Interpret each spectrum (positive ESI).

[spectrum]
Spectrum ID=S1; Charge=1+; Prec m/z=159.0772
[55.935, 151];
[56.943, 29];
[70.065, 999] C4H8N+ loss of C2H3NO3;
[72.937, 77];
[85.028, 24];
[90.948, 43];
[99.056, 22];
[113.071, 466] C5H9N2O+ loss of CH2O2;
[113.964, 86];
[114.055, 77] C5H8NO2+ loss of CH3NO;
[116.071, 151] C5H10NO2+ loss of HNCO;
[128.951, 71];
[131.975, 38];
[135.946, 34];
[141.066, 24];
[146.962, 50];
[153.956, 34];
[159.077, 71] precursor
Result: Composition C6H11N2O3+; not identified further. Class: Carboxylic acids and derivatives. RT 1.2 min.

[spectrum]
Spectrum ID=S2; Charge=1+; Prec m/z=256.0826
[53.039, 110] C4H5+;
[55.055, 112] C4H7+;
[56.050, 144] C3H6N+;
[57.070, 261] C4H9+ loss of C7H5NO6;
[67.054, 208] C5H7+ loss of C6H7NO6;
[69.070, 132] C5H9+ loss of C6H5NO6;
[70.065, 220] C4H8N+ loss of C7H6O6;
[71.050, 152] C4H7O+ loss of C7H7NO5;
[81.034, 244] C5H5O+ loss of C6H9NO5;
[84.045, 436] C4H6NO+ loss of C7H8O5;
[84.081, 498] C5H10N+ loss of C6H4O6;
[85.029, 285] C4H5O2+ loss of C7H9NO4;
[85.065, 358] C5H9O+ loss of C6H5NO5;
[95.050, 158] C6H7O+ loss of C5H7NO5;
[96.081, 351] C6H10N+ loss of C5H4O6;
[105.034, 699] C7H5O+ loss of C4H9NO5;
[106.037, 499];
[122.060, 148] C7H8NO+ loss of C4H6O5;
[126.055, 999] C6H8NO2+ loss of C5H6O4;
[127.039, 517] C6H7O3+ loss of C5H7NO3;
[130.050, 364] C5H8NO3+ loss of C6H6O3;
[136.076, 164] C8H10NO+ loss of C3H4O5;
[138.055, 214] C7H8NO2+ loss of C4H6O4;
[150.056, 190] C8H8NO2+ loss of C3H6O4;
[164.071, 281] C9H10NO2+ loss of C2H4O4;
[167.034, 202] C8H7O4+ loss of C3H7NO2;
[184.061, 195] C8H10NO4+ loss of C3H4O2;
[192.067, 116] C10H10NO3+ loss of CH2O2 + H2O;
[194.045, 151] C9H8NO4+ loss of C2H6O2;
[196.058, 129];
[196.073, 227] C10H12O4+•;
[209.096, 165];
[210.100, 427];
[210.114, 363];
[238.072, 851] C11H12NO5+ loss of H2O;
[256.081, 885] precursor
Result: Composition C11H14NO6+; not identified further. RT 1.4 min.

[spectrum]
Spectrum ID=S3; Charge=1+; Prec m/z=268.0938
[70.065, 34];
[84.081, 84] C5H10N+ loss of C6H4N2O5;
[114.066, 43] C4H8N3O+ loss of C7H6O4;
[123.044, 101] C7H7O2+ loss of C4H7N3O3;
[124.076, 25];
[136.061, 50] C4H10NO4+ loss of C7H4N2O;
[140.082, 23];
[154.098, 40] C7H12N3O+ loss of C4H2O4;
[157.131, 20];
[165.056, 50] C9H9O3+ loss of C2H5N3O2;
[169.061, 23];
[179.046, 27];
[196.072, 52] C8H10N3O3+ loss of C3H4O2;
[197.056, 999] C8H9N2O4+ loss of C3H5NO;
[208.073, 37];
[222.113, 31];
[246.998, 25];
[250.082, 81] C11H12N3O4+ loss of H2O;
[250.107, 21];
[268.095, 237] precursor
Result: Ion C11H14N3O5+, likely [M+H]+ of C11H13N3O5; structure open. RT 1.4 min.

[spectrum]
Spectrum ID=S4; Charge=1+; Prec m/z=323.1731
[58.065, 68] C3H8N+;
[60.056, 163];
[70.065, 93] C4H8N+;
[72.081, 60] C4H10N+;
[77.010, 36];
[84.081, 294] C5H10N+;
[99.051, 40];
[112.057, 41];
[120.045, 57] C7H6NO+;
[127.087, 56] C6H11N2O+ loss of C9H12N2O3;
[130.087, 61] C6H12NO2+ loss of C9H11N3O2;
[141.067, 116] C6H9N2O2+ loss of C9H14N2O2;
[176.070, 57] C10H10NO2+ loss of C5H13N3O2;
[232.108, 91] C12H14N3O2+ loss of C3H9NO2;
[260.103, 336] C13H14N3O3+ loss of C2H9NO;
[278.114, 999] C13H16N3O4+ loss of C2H7N
Result: Composition C15H23N4O4+; not identified further. RT 3.1 min.

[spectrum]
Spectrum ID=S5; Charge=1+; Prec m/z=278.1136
[55.040, 32];
[56.050, 58] C3H6N+;
[70.065, 82] C4H8N+;
[84.081, 140] C5H10N+ loss of C8H6N2O4;
[103.055, 46] C8H7+ loss of C5H9N3O4;
[113.071, 50] C5H9N2O+ loss of C8H7NO3;
[114.067, 92] C4H8N3O+ loss of C9H8O3;
[119.069, 39];
[120.045, 207] C7H6NO+ loss of C6H10N2O3;
[132.081, 84] C9H10N+ loss of C4H6N2O4;
[141.066, 288] C6H9N2O2+ loss of C7H7NO2;
[150.055, 61] C8H8NO2+ loss of C5H8N2O2;
[168.081, 70] C12H10N+ loss of CH6N2O4;
[169.085, 63] C7H11N3O2+•;
[176.071, 66] C10H10NO2+ loss of C3H6N2O2;
[185.108, 91] C12H13N2+ loss of CH3NO4;
[186.111, 198];
[202.177, 35];
[219.057, 77];
[231.114, 95];
[232.116, 271];
[233.131, 33];
[260.104, 321] C13H14N3O3+ loss of H2O;
[278.116, 999] precursor
Result: Composition C13H16N3O4+; not identified further. RT 3.1 min.

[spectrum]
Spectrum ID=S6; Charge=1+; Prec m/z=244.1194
[55.055, 112] C4H7+ loss of C7H11NO5;
[70.065, 113] C4H8N+ loss of C7H10O5;
[72.081, 157] C4H10N+ loss of C7H8O5;
[82.065, 46] C5H8N+ loss of C6H10O5;
[84.045, 43] C4H6NO+ loss of C7H12O4;
[84.081, 108] C5H10N+ loss of C6H8O5;
[91.055, 47] C7H7+ loss of C4H11NO5;
[98.060, 63] C5H8NO+ loss of C6H10O4;
[118.066, 52] C8H8N+ loss of C3H10O5;
[126.055, 90] C6H8NO2+ loss of C5H10O3;
[152.107, 78] C9H14NO+ loss of C2H4O4;
[180.102, 999] C10H14NO2+ loss of CH2O2 + H2O;
[196.869, 44];
[210.817, 46];
[213.267, 52];
[217.231, 44];
[226.108, 424] C11H16NO4+ loss of H2O;
[244.119, 275] precursor
Result: Ion C11H18NO5+, likely [M+H]+ of C11H17NO5; structure open. Class: Carboxylic acids and derivatives. RT 3.3 min.
Chance of each structure for C11H17NO5 [M+H]+: CC(C)C(NC(=O)CC=CCC(=O)O)C(=O)O (in silico) 0.15 | CC(C(=O)O)=C(C)C(=O)NC(C(=O)O)C(C)C 0.10 | not listed 0.75

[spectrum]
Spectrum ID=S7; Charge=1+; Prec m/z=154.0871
[52.026, 53];
[55.055, 295] C4H7+ loss of C4H5NO2;
[56.954, 54];
[61.044, 54];
[70.065, 113] C4H8N+ loss of C4H4O2;
[72.937, 190];
[82.066, 65] C5H8N+ loss of C3H4O2;
[83.086, 179] C6H11+ loss of C2HNO2;
[84.081, 94] C5H10N+ loss of C3H2O2;
[98.060, 85] C5H8NO+ loss of C3H4O;
[98.097, 203] C6H12N+ loss of C2O2;
[112.076, 139] C6H10NO+ loss of C2H2O;
[113.964, 150];
[124.040, 65] C6H6NO2+ loss of C2H6;
[126.055, 91] C6H8NO2+ loss of C2H4;
[126.092, 811] C7H12NO+ loss of CO;
[131.974, 66];
[136.076, 99] C8H10NO+ loss of H2O;
[140.035, 63];
[154.086, 999] precursor
Result: Composition C8H12NO2+; not identified further. RT 3.4 min.

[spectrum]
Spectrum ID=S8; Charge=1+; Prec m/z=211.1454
[55.055, 94] C4H7+ loss of C7H12N2O2;
[57.034, 49] C3H5O+ loss of C8H14N2O;
[57.975, 44];
[66.963, 44];
[67.054, 133] C5H7+ loss of C6H12N2O2;
[69.070, 135] C5H9+ loss of C6H10N2O2;
[70.065, 80] C4H8N+ loss of C7H11NO2;
[71.049, 81] C4H7O+ loss of C7H12N2O;
[79.054, 78] C6H7+ loss of C5H12N2O2;
[82.065, 307] C5H8N+ loss of C6H11NO2;
[84.081, 975] C5H10N+ loss of C6H9NO2;
[85.065, 81] C5H9O+ loss of C6H10N2O;
[91.054, 79] C7H7+ loss of C4H12N2O2;
[94.066, 93] C6H8N+ loss of C5H11NO2;
[95.085, 66] C7H11+ loss of C4H8N2O2;
[97.065, 94] C6H9O+ loss of C5H10N2O;
[97.077, 53] C5H9N2+ loss of C6H10O2;
[98.060, 91] C5H8NO+ loss of C6H11NO;
[105.070, 77] C8H9+ loss of C3H10N2O2;
[107.049, 60] C7H7O+ loss of C4H12N2O;
[126.092, 347] C7H12NO+ loss of C4H7NO;
[130.087, 168] C6H12NO2+ loss of C5H7N;
[133.102, 111] C10H13+ loss of CH6N2O2;
[137.833, 49];
[147.117, 76];
[148.113, 700] C10H14N+ loss of CH5NO2;
[165.103, 72] C9H13N2O+ loss of C2H6O;
[166.123, 210] C10H16NO+ loss of CH3NO;
[193.123, 59];
[211.145, 999] precursor
Result: Composition C11H19N2O2+; not identified further. Class: Carboxylic acids and derivatives. RT 3.7 min.
Chance of each structure for C11H18N2O2 [M+H]+: NC(CCCCNC1=CC=CC1)C(=O)O (in silico) 0.11 | NC(CCCCN1C=CC=CC1)C(=O)O (in silico) 0.06 | not listed 0.83

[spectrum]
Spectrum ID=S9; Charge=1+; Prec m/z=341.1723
[55.055, 51] C4H7+;
[67.054, 55] C5H7+;
[67.084, 43];
[68.050, 109] C4H6N+;
[69.070, 57] C5H9+;
[70.065, 212] C4H8N+;
[84.081, 485] C5H10N+;
[86.097, 59] C5H12N+;
[114.055, 70] C5H8NO2+;
[122.097, 152] C8H12N+;
[126.056, 60] C6H8NO2+;
[136.075, 66] C8H10NO+;
[141.066, 80] C6H9N2O2+;
[150.092, 230] C9H12NO+ loss of C7H13NO5;
[164.071, 58] C9H10NO2+ loss of C7H15NO4;
[166.050, 58] C8H8NO3+ loss of C8H17NO3;
[176.212, 51];
[178.087, 999] C10H12NO2+ loss of C6H13NO4;
[196.097, 70] C10H14NO3+ loss of C6H11NO3;
[206.081, 636] C11H12NO3+ loss of C5H13NO3;
[224.092, 404] C11H14NO4+ loss of C5H11NO2;
[323.161, 591] C16H23N2O5+ loss of H2O;
[341.171, 432] precursor
Result: Ion C16H25N2O6+, likely [M+H]+ of C16H24N2O6; structure open. RT 3.7 min.
Chance of each structure for C16H24N2O6 [M+H]+: Miridesap, O=C(O)C1CCCN1C(=O)CCCCC(=O)N1CCCC1C(=O)O 0.13 | not listed 0.87

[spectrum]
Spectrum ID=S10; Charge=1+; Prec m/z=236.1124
[58.065, 41] C3H8N+ loss of C6H10O6;
[86.097, 999] C5H12N+ loss of C4H6O6;
[87.100, 191];
[192.086, 30];
[218.101, 29];
[236.112, 38] precursor
Result: Composition C9H18NO6+; not identified further. Possibly formed in the source. RT 4.1 min.

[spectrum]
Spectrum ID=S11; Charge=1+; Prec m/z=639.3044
[68.050, 81] C4H6N+;
[70.065, 212] C4H8N+;
[81.070, 125] C6H9+;
[84.081, 140] C5H10N+;
[86.097, 105] C5H12N+;
[96.081, 68] C6H10N+;
[110.060, 74] C6H8NO+;
[116.071, 82] C5H10NO2+;
[124.076, 256] C7H10NO+;
[136.076, 146] C8H10NO+;
[142.087, 373] C7H12NO2+;
[148.076, 185] C9H10NO+;
[152.071, 68] C8H10NO2+;
[164.071, 99] C9H10NO2+;
[166.087, 281] C9H12NO2+;
[174.056, 240] C10H8NO2+;
[239.119, 118] C15H15N2O+;
[240.126, 87];
[253.132, 91];
[263.140, 130] C14H19N2O3+;
[271.146, 96] C16H19N2O2+;
[279.113, 177] C17H15N2O2+;
[281.129, 172] C17H17N2O2+;
[297.124, 76] C17H17N2O3+;
[299.139, 185] C17H19N2O3+;
[307.164, 88] C16H23N2O4+;
[311.140, 131] C18H19N2O3+;
[313.155, 191] C18H21N2O3+;
[314.163, 83];
[339.136, 291] C19H19N2O4+;
[385.138, 70];
[454.233, 221] C25H32N3O5+ loss of C8H11NO4;
[480.208, 118] C30H28N2O4+•;
[595.310, 78];
[603.284, 68] C33H39N4O7+ loss of 2 H2O;
[621.292, 999] C33H41N4O8+ loss of H2O
Result: Ion C33H43N4O9+, likely [M+H]+ of C33H42N4O9; structure open. Class: Tetrapyrroles and derivatives. RT 4.1 min.

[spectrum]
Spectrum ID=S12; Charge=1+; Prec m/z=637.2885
[70.065, 159] C4H8N+;
[84.081, 151] C5H10N+;
[86.097, 61] C5H12N+;
[110.071, 83] C5H8N3+;
[122.060, 106] C7H8NO+;
[136.077, 391] C8H10NO+;
[140.071, 257] C7H10NO2+;
[148.076, 149] C9H10NO+;
[164.071, 830] C9H10NO2+;
[166.087, 446] C9H12NO2+;
[190.050, 55] C10H8NO3+;
[237.103, 62] C15H13N2O+;
[239.119, 140] C15H15N2O+;
[251.118, 75] C16H15N2O+;
[253.133, 66] C16H17N2O+;
[255.945, 51];
[263.119, 94] C17H15N2O+;
[265.134, 160] C17H17N2O+;
[271.144, 66] C16H19N2O2+;
[279.114, 230] C17H15N2O2+;
[287.139, 122] C16H19N2O3+;
[293.130, 120] C18H17N2O2+;
[297.124, 108] C17H17N2O3+;
[307.165, 163] C16H23N2O4+;
[309.123, 91] C18H17N2O3+;
[311.140, 964] C18H19N2O3+;
[312.147, 112] C18H20N2O3+•;
[313.154, 237] C18H21N2O3+;
[337.119, 169] C19H17N2O4+;
[339.135, 204] C19H19N2O4+;
[385.141, 132] C20H21N2O6+;
[452.219, 999] C25H30N3O5+ loss of C8H11NO4;
[478.199, 167] C26H28N3O6+ loss of C7H13NO3;
[593.298, 201] C32H41N4O7+ loss of CO2;
[619.277, 448] C33H39N4O8+ loss of H2O;
[637.280, 63]
Result: Ion C33H41N4O9+, likely [M+H]+ of C33H40N4O9; structure open. Class: Tetrapyrroles and derivatives. RT 4.2 min.
Chance of each structure for C33H40N4O9 [M+H]+: CC1=C(CCC(=O)O)C(=Cc2[nH]c(CC3NC(=O)C(C(O)CO)=C3C)c(C)c2CCC(=O)O)N=C1C=C1NC(=O)C(C)=C1CCO (in silico) 0.06 | Cc1c(C=O)[nH]c(Cc2[nH]c3c(c2C)C(=O)C(C(=O)O)C3c2[nH]c(CC3NC(=O)C(CO)C3C)c(C)c2CCC(=O)O)c1CCO (in silico) 0.05 | not listed 0.89

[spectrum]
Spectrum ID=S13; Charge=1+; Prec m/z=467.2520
[51.917, 36];
[56.050, 62] C3H6N+;
[67.054, 67] C5H7+;
[70.065, 42] C4H8N+;
[84.081, 999] C5H10N+;
[116.071, 41] C5H10NO2+;
[124.064, 45];
[125.071, 64] C6H9N2O+;
[126.092, 76] C7H12NO+;
[130.087, 127] C6H12NO2+;
[137.071, 32];
[137.108, 34];
[149.108, 39];
[150.128, 32];
[163.087, 89] C9H11N2O+;
[179.118, 36];
[191.118, 364] C11H15N2O+;
[208.145, 34];
[250.153, 42];
[257.165, 37];
[274.191, 186] C16H24N3O+ loss of C6H11NO6;
[275.175, 67] C16H23N2O2+ loss of C6H12N2O5;
[276.207, 38];
[316.202, 142] C18H26N3O2+ loss of C4H9NO5;
[320.198, 182] C17H26N3O3+ loss of C5H9NO4;
[344.197, 29];
[361.226, 131];
[362.208, 527] C19H28N3O4+ loss of C3H7NO3;
[379.234, 105] C19H31N4O4+ loss of C3H4O3;
[403.233, 145] C21H31N4O4+ loss of CH2O2 + H2O;
[407.229, 68] C20H31N4O5+ loss of C2H4O2;
[421.244, 129] C21H33N4O5+ loss of CH2O2;
[425.242, 151] C20H33N4O6+ loss of C2H2O;
[431.230, 74] C22H31N4O5+ loss of 2 H2O;
[449.239, 339] C22H33N4O6+ loss of H2O;
[467.251, 792] precursor
Result: Ion C22H35N4O7+, likely [M+H]+ of C22H34N4O7; structure open. Class: Carboxylic acids and derivatives. RT 4.2 min.

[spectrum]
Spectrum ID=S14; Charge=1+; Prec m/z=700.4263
[55.055, 37];
[60.045, 37];
[62.958, 32];
[70.065, 999] C4H8N+;
[72.081, 258] C4H10N+;
[74.060, 55] C3H8NO+;
[84.081, 97] C5H10N+;
[86.097, 409] C5H12N+;
[112.137, 32];
[157.097, 85] C7H13N2O2+;
[157.134, 54] C8H17N2O+;
[169.134, 338] C9H17N2O+;
[185.093, 135] C8H13N2O3+;
[185.129, 78] C9H17N2O2+;
[197.128, 222] C10H17N2O2+;
[201.125, 41] C9H17N2O3+;
[209.092, 42] C10H13N2O3+;
[215.140, 37];
[233.150, 49];
[280.167, 43] C14H22N3O3+;
[284.160, 50] C13H22N3O4+;
[298.178, 60];
[319.996, 37];
[355.200, 42];
[429.270, 343];
[468.282, 58];
[469.215, 35];
[498.291, 44];
[516.304, 54] C23H42N5O8+ loss of C9H16N2O2;
[569.328, 75] C26H45N6O8+ loss of C6H13NO2;
[682.413, 58] C32H56N7O9+ loss of H2O;
[700.432, 224] precursor
Result: Ion C32H58N7O10+, likely [M+H]+ of C32H57N7O10; structure open. RT 4.3 min.

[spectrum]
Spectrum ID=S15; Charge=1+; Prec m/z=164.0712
[91.054, 73] C7H7+ loss of C2H3NO2;
[113.848, 61];
[118.948, 59];
[119.976, 65];
[122.097, 69];
[136.076, 999] C8H10NO+ loss of CO;
[164.072, 300] precursor
Result: Composition C9H10NO2+; not identified further. RT 4.6 min.
Chance of each structure for C9H11NO3 [M+H-H2O]+: Tyrosine, NC(Cc1ccc(O)cc1)C(=O)O 0.30 | not listed 0.70

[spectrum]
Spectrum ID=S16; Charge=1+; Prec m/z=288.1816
[55.055, 69];
[67.054, 129] C5H7+;
[69.070, 68] C5H9+;
[79.055, 90] C6H7+;
[81.070, 287] C6H9+;
[83.049, 56] C5H7O+;
[91.054, 66] C7H7+ loss of C7H19NO5;
[93.070, 328] C7H9+ loss of C7H17NO5;
[95.086, 156] C7H11+ loss of C7H15NO5;
[97.065, 90] C6H9O+ loss of C8H17NO4;
[105.070, 269] C8H9+ loss of C6H17NO5;
[107.086, 194] C8H11+ loss of C6H15NO5;
[108.958, 57];
[109.065, 109] C7H9O+ loss of C7H17NO4;
[109.102, 139] C8H13+ loss of C6H13NO5;
[119.086, 198] C9H11+ loss of C5H15NO5;
[121.065, 128] C8H9O+ loss of C6H17NO4;
[121.101, 189] C9H13+ loss of C5H13NO5;
[123.080, 79] C8H11O+ loss of C6H15NO4;
[123.117, 243] C9H15+ loss of C5H11NO5;
[127.076, 103] C7H11O2+ loss of C7H15NO3;
[147.117, 999] C11H15+ loss of C3H11NO5;
[165.128, 906] C11H17O+ loss of C3H9NO4;
[175.112, 127] C12H15O+ loss of C2H11NO4;
[179.224, 54];
[183.139, 281];
[189.128, 70] C13H17O+ loss of CH9NO4;
[193.123, 237] C12H17O2+ loss of C2H9NO3;
[207.138, 82] C13H19O2+ loss of CH7NO3;
[209.155, 79];
[217.123, 186] C14H17O2+ loss of H9NO3;
[229.144, 789] C12H21O4+ loss of C2H5NO;
[235.134, 334] C14H19O3+ loss of 2 H2O + NH3;
[253.144, 564] C14H21O4+ loss of H2O + NH3
Result: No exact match. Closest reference: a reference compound, NC(CCCCCC(=O)O)CCCCC(=O)O ([M+H]+ 246.1700), shifted by +42.0106 (+C2H2O). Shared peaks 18, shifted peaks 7. Formula C14H25NO5, [M+H]+. The formula is firmer than the structure. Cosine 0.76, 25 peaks. RT 4.8 min.

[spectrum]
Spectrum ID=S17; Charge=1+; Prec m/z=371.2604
[55.055, 88];
[67.055, 75] C5H7+;
[79.055, 59] C6H7+;
[81.070, 142] C6H9+;
[91.054, 95] C7H7+;
[93.070, 94] C7H9+;
[95.086, 87] C7H11+;
[101.060, 89];
[105.070, 120] C8H9+;
[107.086, 170] C8H11+;
[109.102, 80] C8H13+;
[117.070, 51] C9H9+;
[119.086, 85] C9H11+;
[121.102, 116] C9H13+;
[129.071, 46] C10H9+;
[131.086, 96] C10H11+;
[133.101, 56] C10H13+;
[143.086, 65] C11H11+;
[145.102, 203] C11H13+;
[147.117, 71] C11H15+;
[155.086, 52] C12H11+;
[157.101, 142] C12H13+;
[159.117, 130] C12H15+;
[169.101, 54] C13H13+;
[171.117, 71] C13H15+;
[185.134, 66] C14H17+ loss of C10H18O3;
[194.157, 43];
[199.149, 69] C15H19+ loss of C9H16O3;
[211.149, 80] C16H19+ loss of C8H16O3;
[237.164, 75];
[245.154, 63];
[252.189, 74];
[270.198, 48];
[335.236, 82];
[353.249, 366] C24H33O2+ loss of H2O;
[371.259, 999] precursor
Result: Level 3: related to the [M+H-H2O]+ ion of Gitoxigenin, CC12CCC(O)CC1CCC1C2CCC2(C)C(C3=CC(=O)OC3)C(O)CC12O, with +CH2 -O (-1.9793 Da). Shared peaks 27, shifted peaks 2. Ion formula C24H35O3+. Treat the relationship as a lead only. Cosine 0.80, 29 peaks. RT 5.2 min.

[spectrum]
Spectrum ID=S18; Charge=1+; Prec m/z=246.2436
[57.070, 99] C4H9+ loss of C10H23NO2;
[70.065, 125];
[88.076, 137];
[97.076, 58];
[102.092, 65];
[106.086, 66];
[219.149, 44];
[228.233, 56] C14H30NO+ loss of H2O;
[246.243, 999] precursor
Result: Composition C14H32NO2+; not identified further. RT 5.3 min.

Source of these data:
Sample origin: Mus musculus
Acquired on: Q Exactive
Method: Q Exactive
Material: feces
Strain: C57BL/6J
Study: Hyperglycemic Gut Antibiotic Resilience
